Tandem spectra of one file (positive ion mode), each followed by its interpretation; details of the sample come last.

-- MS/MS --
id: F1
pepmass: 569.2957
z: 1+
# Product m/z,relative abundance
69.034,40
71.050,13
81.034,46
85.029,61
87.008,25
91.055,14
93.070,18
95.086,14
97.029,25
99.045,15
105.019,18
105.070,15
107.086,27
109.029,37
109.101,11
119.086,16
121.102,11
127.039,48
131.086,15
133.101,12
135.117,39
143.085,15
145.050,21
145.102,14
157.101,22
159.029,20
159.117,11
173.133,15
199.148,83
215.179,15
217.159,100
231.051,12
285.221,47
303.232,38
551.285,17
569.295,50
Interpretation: C29H45O11+; most likely C29H44O11 as [M+H]+. No structure assigned. (p = 0.86). Collision energy 27.5.
Peak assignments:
- 69.034 = C4H5O+
- 71.050 = C4H7O+
- 81.034 = C5H5O+
- 85.029 = C4H5O2+
- 87.008 = C3H3O3+
- 91.055 = C7H7+
- 93.070 = C7H9+
- 95.086 = C7H11+
- 97.029 = C5H5O2+
- 99.045 = C5H7O2+
- 105.019 = C3H5O4+
- 105.070 = C8H9+
- 107.086 = C8H11+
- 109.029 = C6H5O2+
- 109.101 = C8H13+
- 119.086 = C9H11+
- 121.102 = C9H13+
- 127.039 = C6H7O3+
- 131.086 = C10H11+
- 133.101 = C10H13+
- 135.117 = C10H15+
- 143.085 = C11H11+
- 145.050 = C6H9O4+
- 145.102 = C11H13+
- 157.101 = C12H13+
- 159.029 = C6H7O5+
- 159.117 = C12H15+
- 173.133 = C13H17+
- 199.148 = C15H19+
- 215.179 = C16H23+
- 217.159 = C15H21O+
- 231.051 = C9H11O7+
- 285.221 = C20H29O+
- 303.232 = C20H31O2+
- 551.285 = C29H43O10+ (H2O lost)
- 569.295 = C29H45O11+ precursor

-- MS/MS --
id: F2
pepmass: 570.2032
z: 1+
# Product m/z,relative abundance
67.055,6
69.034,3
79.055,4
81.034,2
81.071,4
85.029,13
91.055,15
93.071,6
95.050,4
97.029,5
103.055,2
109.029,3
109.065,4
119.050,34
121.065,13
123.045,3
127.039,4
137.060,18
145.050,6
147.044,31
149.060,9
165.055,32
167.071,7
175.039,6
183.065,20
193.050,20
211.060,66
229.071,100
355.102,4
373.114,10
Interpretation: The ion is C22H36NO16+. (p = 1.00). Collision energy 27.5.
Peak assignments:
- 67.055 = C5H7+
- 79.055 = C6H7+
- 85.029 = C4H5O2+
- 91.055 = C7H7+
- 93.071 = C7H9+
- 95.050 = C6H7O+
- 97.029 = C5H5O2+
- 109.065 = C7H9O+
- 119.050 = C8H7O+
- 121.065 = C8H9O+
- 127.039 = C6H7O3+
- 137.060 = C8H9O2+
- 145.050 = C6H9O4+
- 147.044 = C9H7O2+
- 149.060 = C9H9O2+
- 165.055 = C9H9O3+
- 167.071 = C9H11O3+
- 175.039 = C10H7O3+
- 183.065 = C9H11O4+
- 193.050 = C10H9O4+
- 211.060 = C10H11O5+
- 229.071 = C10H13O6+
- 373.114 = C16H21O10+

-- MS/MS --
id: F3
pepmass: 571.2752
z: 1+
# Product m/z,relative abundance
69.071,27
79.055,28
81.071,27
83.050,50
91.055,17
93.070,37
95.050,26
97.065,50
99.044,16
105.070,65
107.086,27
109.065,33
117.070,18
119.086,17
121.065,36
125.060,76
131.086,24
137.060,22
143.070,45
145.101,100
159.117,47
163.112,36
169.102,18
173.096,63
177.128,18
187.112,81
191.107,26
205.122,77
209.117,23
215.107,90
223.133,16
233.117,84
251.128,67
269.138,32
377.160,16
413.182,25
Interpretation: The ion is C28H43O12+. (p = 0.97). Collision energy 27.5.
Peak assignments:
- 69.071 = C5H9+
- 79.055 = C6H7+
- 81.071 = C6H9+
- 83.050 = C5H7O+
- 91.055 = C7H7+
- 93.070 = C7H9+
- 95.050 = C6H7O+
- 97.065 = C6H9O+
- 99.044 = C5H7O2+
- 105.070 = C8H9+
- 107.086 = C8H11+
- 109.065 = C7H9O+
- 117.070 = C9H9+
- 119.086 = C9H11+
- 121.065 = C8H9O+
- 125.060 = C7H9O2+
- 131.086 = C10H11+
- 137.060 = C8H9O2+
- 143.070 = C7H11O3+
- 145.101 = C11H13+
- 159.117 = C12H15+
- 163.112 = C11H15O+
- 169.102 = C13H13+
- 173.096 = C12H13O+
- 177.128 = C12H17O+
- 187.112 = C13H15O+
- 191.107 = C12H15O2+
- 205.122 = C13H17O2+
- 209.117 = C12H17O3+
- 215.107 = C14H15O2+
- 223.133 = C13H19O3+
- 233.117 = C14H17O3+
- 251.128 = C14H19O4+
- 269.138 = C14H21O5+
- 377.160 = C20H25O7+
- 413.182 = C20H29O9+

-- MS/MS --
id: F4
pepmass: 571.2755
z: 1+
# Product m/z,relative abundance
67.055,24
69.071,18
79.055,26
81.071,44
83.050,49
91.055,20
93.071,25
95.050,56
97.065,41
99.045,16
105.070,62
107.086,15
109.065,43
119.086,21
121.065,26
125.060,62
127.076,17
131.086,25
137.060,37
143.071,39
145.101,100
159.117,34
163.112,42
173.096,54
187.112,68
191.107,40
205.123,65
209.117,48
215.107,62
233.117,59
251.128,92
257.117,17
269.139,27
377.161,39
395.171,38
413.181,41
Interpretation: The ion is C28H43O12+. (p = 0.97). Collision energy 27.5.
Peak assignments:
- 67.055 = C5H7+
- 69.071 = C5H9+
- 79.055 = C6H7+
- 81.071 = C6H9+
- 83.050 = C5H7O+
- 91.055 = C7H7+
- 93.071 = C7H9+
- 95.050 = C6H7O+
- 97.065 = C6H9O+
- 99.045 = C5H7O2+
- 105.070 = C8H9+
- 107.086 = C8H11+
- 109.065 = C7H9O+
- 119.086 = C9H11+
- 121.065 = C8H9O+
- 125.060 = C7H9O2+
- 127.076 = C7H11O2+
- 131.086 = C10H11+
- 137.060 = C8H9O2+
- 143.071 = C7H11O3+
- 145.101 = C11H13+
- 159.117 = C12H15+
- 163.112 = C11H15O+
- 173.096 = C12H13O+
- 187.112 = C13H15O+
- 191.107 = C12H15O2+
- 205.123 = C13H17O2+
- 209.117 = C12H17O3+
- 215.107 = C14H15O2+
- 233.117 = C14H17O3+
- 251.128 = C14H19O4+
- 257.117 = C16H17O3+
- 269.139 = C14H21O5+
- 377.161 = C20H25O7+
- 395.171 = C20H27O8+
- 413.181 = C20H29O9+

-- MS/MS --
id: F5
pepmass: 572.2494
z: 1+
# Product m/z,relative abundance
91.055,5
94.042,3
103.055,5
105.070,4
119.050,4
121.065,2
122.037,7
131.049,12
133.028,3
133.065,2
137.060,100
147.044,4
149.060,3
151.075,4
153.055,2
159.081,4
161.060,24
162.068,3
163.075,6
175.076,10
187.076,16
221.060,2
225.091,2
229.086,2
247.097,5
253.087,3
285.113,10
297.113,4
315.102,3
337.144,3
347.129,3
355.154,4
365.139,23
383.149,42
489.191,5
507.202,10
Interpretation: C30H38NO10+; most likely C30H34O10 as [M+NH4]+. No structure assigned. (p = 0.98). Collision energy 27.5.
Peak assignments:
- 91.055 = C7H7+
- 103.055 = C8H7+
- 131.049 = C9H7O+
- 137.060 = C8H9O2+
- 151.075 = C9H11O2+
- 161.060 = C10H9O2+
- 163.075 = C10H11O2+
- 175.076 = C11H11O2+
- 187.076 = C12H11O2+
- 247.097 = C14H15O4+
- 285.113 = C17H17O4+
- 297.113 = C18H17O4+
- 355.154 = C21H23O5+
- 365.139 = C22H21O5+
- 383.149 = C22H23O6+
- 489.191 = C29H29O7+ (CH9NO3 lost)
- 507.202 = C29H31O8+ (CH7NO2 lost)

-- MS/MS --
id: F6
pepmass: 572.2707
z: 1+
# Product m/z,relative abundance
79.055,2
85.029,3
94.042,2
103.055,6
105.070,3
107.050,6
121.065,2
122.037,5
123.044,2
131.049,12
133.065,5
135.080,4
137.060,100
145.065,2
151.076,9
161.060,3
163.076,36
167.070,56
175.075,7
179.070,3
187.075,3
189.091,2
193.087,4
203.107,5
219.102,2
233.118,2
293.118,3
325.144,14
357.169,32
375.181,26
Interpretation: C27H42NO12+; most likely C27H38O12 as [M+NH4]+. No structure assigned. Likely class: Lignan glycosides. (p = 0.99). Collision energy 27.5.
Possible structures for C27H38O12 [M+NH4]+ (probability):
- COc1cc(CC(COC2OC(CO)C(O)C(O)C2O)C(CO)Cc2cc(OC)c(O)c(OC)c2)ccc1O (in silico), p=0.11
- COc1cc(CC(CO)C(COC2OC(CO)C(O)C(O)C2O)Cc2cc(OC)c(O)c(OC)c2)ccc1O (in silico), p=0.06
- not listed, p=0.83
Peak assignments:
- 103.055 = C8H7+
- 107.050 = C7H7O+
- 131.049 = C9H7O+
- 133.065 = C9H9O+
- 135.080 = C9H11O+
- 137.060 = C8H9O2+
- 151.076 = C9H11O2+
- 163.076 = C10H11O2+
- 167.070 = C9H11O3+
- 175.075 = C11H11O2+
- 193.087 = C11H13O3+
- 203.107 = C13H15O2+
- 375.181 = C21H27O6+

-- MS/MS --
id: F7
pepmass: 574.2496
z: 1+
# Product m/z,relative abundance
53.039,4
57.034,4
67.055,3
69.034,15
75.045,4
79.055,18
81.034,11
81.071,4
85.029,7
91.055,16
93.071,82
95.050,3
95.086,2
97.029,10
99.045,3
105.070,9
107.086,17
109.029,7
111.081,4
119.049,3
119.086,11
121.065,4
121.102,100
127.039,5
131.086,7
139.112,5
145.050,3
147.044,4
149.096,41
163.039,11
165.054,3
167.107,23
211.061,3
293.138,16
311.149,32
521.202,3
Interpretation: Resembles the [M+NH4]+ spectrum of cypellocarpin A (CC(C)(O)C1CC=C(C(=O)OCC2OC(Oc3cc(C(=O)O)cc(O)c3O)C(O)C(O)C2O)CC1, m/z 516.2076); the precursor differs by +C3H6O. Likely C26H36O13, observed as [M+NH4]+. The link is tentative. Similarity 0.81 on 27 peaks. Collision energy 27.5.
Peak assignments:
- 53.039 = C4H5+
- 57.034 = C3H5O+
- 67.055 = C5H7+
- 69.034 = C4H5O+
- 79.055 = C6H7+
- 81.034 = C5H5O+
- 81.071 = C6H9+
- 85.029 = C4H5O2+
- 91.055 = C7H7+
- 93.071 = C7H9+
- 95.050 = C6H7O+
- 95.086 = C7H11+
- 97.029 = C5H5O2+
- 99.045 = C5H7O2+
- 105.070 = C8H9+
- 107.086 = C8H11+
- 109.029 = C6H5O2+
- 111.081 = C7H11O+
- 119.086 = C9H11+
- 121.102 = C9H13+
- 127.039 = C6H7O3+
- 131.086 = C10H11+
- 139.112 = C9H15O+
- 145.050 = C6H9O4+
- 149.096 = C10H13O+
- 167.107 = C10H15O2+
- 211.061 = C10H11O5+
- 293.138 = C16H21O5+
- 311.149 = C16H23O6+
- 521.202 = C26H33O11+ (2 H2O + NH3 lost)

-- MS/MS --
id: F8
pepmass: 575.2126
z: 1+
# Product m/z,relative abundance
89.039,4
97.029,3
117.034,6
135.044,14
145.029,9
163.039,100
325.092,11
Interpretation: The ion is C29H35O12+. (p = 0.94). Collision energy 27.5.
Peak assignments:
- 89.039 = C7H5+
- 117.034 = C8H5O+
- 135.044 = C8H7O2+
- 145.029 = C9H5O2+
- 163.039 = C9H7O3+
- 325.092 = C15H17O8+

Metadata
Organism listed for the study: Forsythia viridissima
Instrument: Q Exactive
Data set: Reference metabolome of Forsythia viridissima, several tissues, redundant spectra removed
